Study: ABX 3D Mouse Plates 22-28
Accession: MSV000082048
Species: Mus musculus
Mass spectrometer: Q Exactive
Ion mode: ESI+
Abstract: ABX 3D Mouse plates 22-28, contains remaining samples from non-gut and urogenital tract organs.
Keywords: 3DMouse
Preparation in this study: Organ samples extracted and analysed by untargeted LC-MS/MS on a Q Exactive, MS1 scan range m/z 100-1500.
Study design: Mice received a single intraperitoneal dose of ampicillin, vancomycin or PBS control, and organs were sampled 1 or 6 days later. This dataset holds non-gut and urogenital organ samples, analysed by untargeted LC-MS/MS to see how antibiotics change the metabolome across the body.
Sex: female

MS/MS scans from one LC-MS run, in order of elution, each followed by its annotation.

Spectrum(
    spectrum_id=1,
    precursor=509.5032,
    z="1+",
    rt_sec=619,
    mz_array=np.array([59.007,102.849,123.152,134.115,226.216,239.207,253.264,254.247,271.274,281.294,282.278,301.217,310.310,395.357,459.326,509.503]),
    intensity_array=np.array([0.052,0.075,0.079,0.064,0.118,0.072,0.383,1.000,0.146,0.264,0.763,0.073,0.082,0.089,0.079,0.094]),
    annotation=["","","","","C14H28NO+","","C16H33N2+","C16H32NO+","C16H35N2O+","C18H37N2+","C18H36NO+","","C20H40NO+","","","C32H65N2O2+ (precursor)"]
)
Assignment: Ion C32H65N2O2+, likely [M+H]+ of C32H64N2O2; structure open.
Chance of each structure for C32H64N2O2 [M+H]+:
  N-[2-(tetradecanoylamino)ethyl]hexadecanamide, CCCCCCCCCCCCCCCC(=O)NCCNC(=O)CCCCCCCCCCCCC (0.50)
  other (0.50)

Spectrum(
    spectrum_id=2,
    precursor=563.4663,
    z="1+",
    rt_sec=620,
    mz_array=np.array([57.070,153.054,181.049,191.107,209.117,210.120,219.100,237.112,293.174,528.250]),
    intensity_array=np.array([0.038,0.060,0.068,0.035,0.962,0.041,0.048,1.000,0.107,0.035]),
    annotation=["","C8H9O3+","C9H9O4+","","C12H17O3+","","C13H15O3+","C13H17O4+","C17H25O4+",""]
)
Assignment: Ion C35H63O5+, likely [M+H]+ of C35H62O5; structure open.

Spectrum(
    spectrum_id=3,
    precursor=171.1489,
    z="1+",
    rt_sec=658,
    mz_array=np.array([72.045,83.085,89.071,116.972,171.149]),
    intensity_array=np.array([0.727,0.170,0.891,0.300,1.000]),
    annotation=["C3H6NO+","C6H11+","C3H9N2O+","","C9H19N2O+ (precursor)"]
)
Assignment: Ion C9H19N2O+, likely [M+H]+ of C9H18N2O; structure open.
Chance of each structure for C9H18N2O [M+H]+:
  3-Cyclohexyl-1,1-dimethylurea, CN(C)C(=O)NC1CCCCC1 (0.24)
  3-(cyclohexylamino)propanamide, NC(=O)CCNC1CCCCC1 (0.03)
  other (0.73)

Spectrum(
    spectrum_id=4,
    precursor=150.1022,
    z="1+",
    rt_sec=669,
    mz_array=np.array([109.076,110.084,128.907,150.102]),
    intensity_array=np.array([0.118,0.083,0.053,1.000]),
    annotation=["C6H9N2+","","","C8H12N3+ (precursor)"]
)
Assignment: Ion formula C8H12N3+; adduct and structure open.

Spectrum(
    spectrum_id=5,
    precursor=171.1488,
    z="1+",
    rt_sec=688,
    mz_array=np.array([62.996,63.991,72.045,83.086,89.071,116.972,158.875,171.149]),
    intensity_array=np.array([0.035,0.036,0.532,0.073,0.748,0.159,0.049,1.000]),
    annotation=["","","C3H6NO+","C6H11+","C3H9N2O+","","","C9H19N2O+ (precursor)"]
)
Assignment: Ion C9H19N2O+, likely [M+H]+ of C9H18N2O; structure open.
Chance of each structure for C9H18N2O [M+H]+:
  3-Cyclohexyl-1,1-dimethylurea, CN(C)C(=O)NC1CCCCC1 (0.42)
  other (0.58)

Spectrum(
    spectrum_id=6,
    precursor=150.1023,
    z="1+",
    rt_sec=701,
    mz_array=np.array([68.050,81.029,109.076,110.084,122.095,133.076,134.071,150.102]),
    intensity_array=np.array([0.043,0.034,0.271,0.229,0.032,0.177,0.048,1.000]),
    annotation=["C4H6N+","","C6H9N2+","","","C8H9N2+","C7H8N3+","C8H12N3+ (precursor)"]
)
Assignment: Ion formula C8H12N3+; adduct and structure open.

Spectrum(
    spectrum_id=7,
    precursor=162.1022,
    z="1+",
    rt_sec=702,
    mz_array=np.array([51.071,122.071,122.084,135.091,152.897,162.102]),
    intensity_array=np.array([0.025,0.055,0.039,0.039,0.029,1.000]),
    annotation=["","C6H8N3+","C7H10N2+•","C8H11N2+","","C9H12N3+ (precursor)"]
)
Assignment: Ion C9H12N3+, likely [M+H]+ of C9H11N3; structure open.
Chance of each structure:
  2-[(4,6-dimethyl-2-pyridinyl)amino]acetonitrile, Cc1cc(C)nc(NCC#N)c1 as [M+H]+ (0.16)
  6-prop-1-en-2-yl-5,7-dihydropyrrolo[3,4-b]pyrazine, C=C(C)N1Cc2nccnc2C1 as [M+H]+ (0.07)
  N-but-3-ynyl-3-methylpyrazin-2-amine, C#CCCNc1nccnc1C as [M+H]+ (0.04)
  4,5,7-trimethylpyrazolo[1,5-a]pyrimidin-4-ium, Cc1cc(C)[n+](C)c2ccnn12 as [M]+ (0.03)
  other (0.70)

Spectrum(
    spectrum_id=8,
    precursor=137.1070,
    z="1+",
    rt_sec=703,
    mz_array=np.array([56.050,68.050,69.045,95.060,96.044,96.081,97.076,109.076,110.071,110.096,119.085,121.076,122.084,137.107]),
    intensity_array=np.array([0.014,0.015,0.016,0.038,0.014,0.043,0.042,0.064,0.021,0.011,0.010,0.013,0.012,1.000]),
    annotation=["C3H6N+","C4H6N+","C3H5N2+","C5H7N2+","","C6H10N+","C5H9N2+","C6H9N2+","","C7H12N+","","C7H9N2+","C7H10N2+•","C8H13N2+ (precursor)"]
)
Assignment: Ion formula C8H13N2+; adduct and structure open.
